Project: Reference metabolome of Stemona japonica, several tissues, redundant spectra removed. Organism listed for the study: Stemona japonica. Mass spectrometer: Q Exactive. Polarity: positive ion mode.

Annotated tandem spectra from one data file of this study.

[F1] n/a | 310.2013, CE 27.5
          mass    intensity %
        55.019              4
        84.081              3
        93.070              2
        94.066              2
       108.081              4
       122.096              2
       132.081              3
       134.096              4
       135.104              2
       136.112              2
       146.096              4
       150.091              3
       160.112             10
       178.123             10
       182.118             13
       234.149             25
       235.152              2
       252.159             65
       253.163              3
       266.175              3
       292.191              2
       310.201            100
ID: C17H28NO4+; most likely C17H27NO4 as [M+H]+. No structure assigned. Estimated probability 0.85.
Assigned peaks: 55.019 = C3H3O+; 84.081 = C5H10N+; 108.081 = C7H10N+; 132.081 = C9H10N+; 134.096 = C9H12N+; 146.096 = C10H12N+; 150.091 = C9H12NO+; 160.112 = C11H14N+; 178.123 = C11H16NO+; 182.118 = C10H16NO2+; 234.149 = C14H20NO2+ loss of C3H8O2; 252.159 = C14H22NO3+ loss of C3H6O; 266.175 = C15H24NO3+ loss of C2H4O; 310.201 = C17H28NO4+ (precursor)

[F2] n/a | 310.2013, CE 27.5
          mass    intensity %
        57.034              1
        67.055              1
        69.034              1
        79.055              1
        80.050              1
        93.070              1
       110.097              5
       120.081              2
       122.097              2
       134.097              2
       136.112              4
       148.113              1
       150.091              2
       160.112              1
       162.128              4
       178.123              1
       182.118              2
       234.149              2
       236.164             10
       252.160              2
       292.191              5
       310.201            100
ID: The ion is C17H28NO4+. Estimated probability 1.00.
Assigned peaks: 57.034 = C3H5O+; 67.055 = C5H7+; 69.034 = C4H5O+; 79.055 = C6H7+; 80.050 = C5H6N+; 93.070 = C7H9+; 110.097 = C7H12N+; 120.081 = C8H10N+; 122.097 = C8H12N+; 134.097 = C9H12N+; 136.112 = C9H14N+; 148.113 = C10H14N+; 150.091 = C9H12NO+; 160.112 = C11H14N+; 162.128 = C11H16N+; 178.123 = C11H16NO+; 182.118 = C10H16NO2+; 234.149 = C14H20NO2+ loss of C3H8O2; 236.164 = C14H22NO2+ loss of C3H6O2; 252.160 = C14H22NO3+ loss of C3H6O; 292.191 = C17H26NO3+ loss of H2O; 310.201 = C17H28NO4+ (precursor)

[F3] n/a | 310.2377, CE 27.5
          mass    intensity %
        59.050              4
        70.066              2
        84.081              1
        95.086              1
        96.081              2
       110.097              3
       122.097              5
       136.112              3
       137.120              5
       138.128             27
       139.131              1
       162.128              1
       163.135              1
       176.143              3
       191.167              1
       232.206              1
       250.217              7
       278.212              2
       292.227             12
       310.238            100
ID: The ion is C18H32NO3+. Estimated probability 0.99.
Assigned peaks: 59.050 = C3H7O+; 70.066 = C4H8N+; 84.081 = C5H10N+; 96.081 = C6H10N+; 110.097 = C7H12N+; 122.097 = C8H12N+; 136.112 = C9H14N+; 138.128 = C9H16N+; 176.143 = C12H18N+; 250.217 = C16H28NO+ loss of C2H4O2; 278.212 = C17H28NO2+ loss of CH4O; 292.227 = C18H30NO2+ loss of H2O; 310.238 = C18H32NO3+ (precursor)

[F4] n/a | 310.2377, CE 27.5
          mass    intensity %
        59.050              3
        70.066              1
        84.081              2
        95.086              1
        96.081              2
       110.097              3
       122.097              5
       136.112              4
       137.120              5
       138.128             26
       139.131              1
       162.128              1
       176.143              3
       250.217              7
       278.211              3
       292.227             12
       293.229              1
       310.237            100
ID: The ion is C18H32NO3+. Estimated probability 0.99.
Assigned peaks: 59.050 = C3H7O+; 84.081 = C5H10N+; 96.081 = C6H10N+; 110.097 = C7H12N+; 122.097 = C8H12N+; 136.112 = C9H14N+; 138.128 = C9H16N+; 176.143 = C12H18N+; 250.217 = C16H28NO+ loss of C2H4O2; 278.211 = C17H28NO2+ loss of CH4O; 292.227 = C18H30NO2+ loss of H2O; 310.237 = C18H32NO3+ (precursor)

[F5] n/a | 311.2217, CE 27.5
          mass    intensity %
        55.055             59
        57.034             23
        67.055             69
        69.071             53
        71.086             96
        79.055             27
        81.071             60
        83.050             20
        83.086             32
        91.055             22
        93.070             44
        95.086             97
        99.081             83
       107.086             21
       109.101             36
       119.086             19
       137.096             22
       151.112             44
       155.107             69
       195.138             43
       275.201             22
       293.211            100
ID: The ion is C18H31O4+. Estimated probability 1.00.
Assigned peaks: 55.055 = C4H7+; 57.034 = C3H5O+; 67.055 = C5H7+; 69.071 = C5H9+; 71.086 = C5H11+; 79.055 = C6H7+; 81.071 = C6H9+; 83.050 = C5H7O+; 83.086 = C6H11+; 91.055 = C7H7+; 93.070 = C7H9+; 95.086 = C7H11+; 99.081 = C6H11O+; 107.086 = C8H11+; 109.101 = C8H13+; 119.086 = C9H11+; 137.096 = C9H13O+; 151.112 = C10H15O+; 155.107 = C9H15O2+; 195.138 = C12H19O2+; 275.201 = C18H27O2+ loss of 2 H2O; 293.211 = C18H29O3+ loss of H2O

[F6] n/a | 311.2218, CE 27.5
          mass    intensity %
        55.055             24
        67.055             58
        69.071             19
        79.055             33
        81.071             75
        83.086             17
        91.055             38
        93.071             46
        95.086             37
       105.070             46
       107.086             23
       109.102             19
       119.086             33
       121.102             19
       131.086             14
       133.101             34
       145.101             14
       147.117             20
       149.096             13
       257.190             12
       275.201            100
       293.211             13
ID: The ion is C18H31O4+. Estimated probability 1.00.
Assigned peaks: 55.055 = C4H7+; 67.055 = C5H7+; 69.071 = C5H9+; 79.055 = C6H7+; 81.071 = C6H9+; 83.086 = C6H11+; 91.055 = C7H7+; 93.071 = C7H9+; 95.086 = C7H11+; 105.070 = C8H9+; 107.086 = C8H11+; 109.102 = C8H13+; 119.086 = C9H11+; 121.102 = C9H13+; 131.086 = C10H11+; 133.101 = C10H13+; 145.101 = C11H13+; 147.117 = C11H15+; 149.096 = C10H13O+; 257.190 = C18H25O+ loss of 3 H2O; 275.201 = C18H27O2+ loss of 2 H2O; 293.211 = C18H29O3+ loss of H2O

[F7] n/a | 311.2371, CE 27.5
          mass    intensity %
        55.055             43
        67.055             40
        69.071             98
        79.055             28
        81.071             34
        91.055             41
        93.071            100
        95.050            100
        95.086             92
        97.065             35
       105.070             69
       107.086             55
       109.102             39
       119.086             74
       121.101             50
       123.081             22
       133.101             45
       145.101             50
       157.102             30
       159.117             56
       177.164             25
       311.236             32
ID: The ion is C22H31O+. Estimated probability 0.99.
Assigned peaks: 55.055 = C4H7+; 67.055 = C5H7+; 69.071 = C5H9+; 79.055 = C6H7+; 81.071 = C6H9+; 91.055 = C7H7+; 93.071 = C7H9+; 95.050 = C6H7O+; 95.086 = C7H11+; 97.065 = C6H9O+; 105.070 = C8H9+; 107.086 = C8H11+; 109.102 = C8H13+; 119.086 = C9H11+; 121.101 = C9H13+; 123.081 = C8H11O+; 133.101 = C10H13+; 145.101 = C11H13+; 157.102 = C12H13+; 159.117 = C12H15+; 177.164 = C13H21+; 311.236 = C22H31O+ (precursor)
Chance of each structure: Desogestrel, C#CC1(O)CCC2C3CCC4=CCCCC4C3C(=C)CC21CC as [M+H]+ 0.07; CC(C=CC=C(C)C1=CC2=C(C)CCCC2(C)CCC1)=CC=O as [M+H]+ 0.07; CC(C=CC=C(C)C1=CC2=C(CCC1)CCCC2(C)C)=CC=O as [M+H]+ 0.06; CC12Cc3cocc3CC1CCC1C2CCC2(C)C1CCC2(C)O as [M+H-H2O]+ 0.04; none of these 0.76

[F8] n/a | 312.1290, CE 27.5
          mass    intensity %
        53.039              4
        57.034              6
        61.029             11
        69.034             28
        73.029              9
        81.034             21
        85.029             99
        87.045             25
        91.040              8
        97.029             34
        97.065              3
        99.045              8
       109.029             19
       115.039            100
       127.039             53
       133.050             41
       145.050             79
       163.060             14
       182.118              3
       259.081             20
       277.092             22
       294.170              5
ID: C11H22NO9+; most likely C11H18O9 as [M+NH4]+. No structure assigned. Estimated probability 0.95.
Assigned peaks: 53.039 = C4H5+; 57.034 = C3H5O+; 61.029 = C2H5O2+; 69.034 = C4H5O+; 73.029 = C3H5O2+; 81.034 = C5H5O+; 85.029 = C4H5O2+; 87.045 = C4H7O2+; 91.040 = C3H7O3+; 97.029 = C5H5O2+; 99.045 = C5H7O2+; 109.029 = C6H5O2+; 115.039 = C5H7O3+; 127.039 = C6H7O3+; 133.050 = C5H9O4+; 145.050 = C6H9O4+; 163.060 = C6H11O5+; 259.081 = C11H15O7+ loss of 2 H2O + NH3; 277.092 = C11H17O8+ loss of H2O + NH3

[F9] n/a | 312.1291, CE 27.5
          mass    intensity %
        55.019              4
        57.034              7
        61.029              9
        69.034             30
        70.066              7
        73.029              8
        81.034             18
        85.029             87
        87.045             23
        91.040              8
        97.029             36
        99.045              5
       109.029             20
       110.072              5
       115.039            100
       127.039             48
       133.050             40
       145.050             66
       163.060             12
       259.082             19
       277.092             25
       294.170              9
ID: C11H22NO9+; most likely C11H18O9 as [M+NH4]+. No structure assigned. Estimated probability 0.95.
Assigned peaks: 57.034 = C3H5O+; 61.029 = C2H5O2+; 69.034 = C4H5O+; 73.029 = C3H5O2+; 81.034 = C5H5O+; 85.029 = C4H5O2+; 87.045 = C4H7O2+; 91.040 = C3H7O3+; 97.029 = C5H5O2+; 99.045 = C5H7O2+; 109.029 = C6H5O2+; 115.039 = C5H7O3+; 127.039 = C6H7O3+; 133.050 = C5H9O4+; 145.050 = C6H9O4+; 163.060 = C6H11O5+; 259.082 = C11H15O7+ loss of 2 H2O + NH3; 277.092 = C11H17O8+ loss of H2O + NH3

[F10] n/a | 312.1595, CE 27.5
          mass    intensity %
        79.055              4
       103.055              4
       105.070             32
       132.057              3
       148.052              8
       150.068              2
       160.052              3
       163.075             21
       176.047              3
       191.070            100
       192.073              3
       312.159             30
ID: The ion is C19H22NO3+. Estimated probability 1.00.
Assigned peaks: 79.055 = C6H7+; 105.070 = C8H9+; 163.075 = C10H11O2+; 191.070 = C11H11O3+; 312.159 = C19H22NO3+ (precursor)

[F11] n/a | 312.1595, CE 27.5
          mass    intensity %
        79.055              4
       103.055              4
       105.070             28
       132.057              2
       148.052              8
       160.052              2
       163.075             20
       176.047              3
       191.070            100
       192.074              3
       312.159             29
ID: The ion is C19H22NO3+. Estimated probability 1.00.
Assigned peaks: 105.070 = C8H9+; 163.075 = C10H11O2+; 191.070 = C11H11O3+; 312.159 = C19H22NO3+ (precursor)

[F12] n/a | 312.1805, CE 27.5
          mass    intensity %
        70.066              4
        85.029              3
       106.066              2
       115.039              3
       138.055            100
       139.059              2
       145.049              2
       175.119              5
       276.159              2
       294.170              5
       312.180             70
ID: C16H26NO5+; most likely C16H25NO5 as [M+H]+. No structure assigned. Estimated probability 0.72.
Assigned peaks: 138.055 = C7H8NO2+; 294.170 = C16H24NO4+ loss of H2O; 312.180 = C16H26NO5+ (precursor)
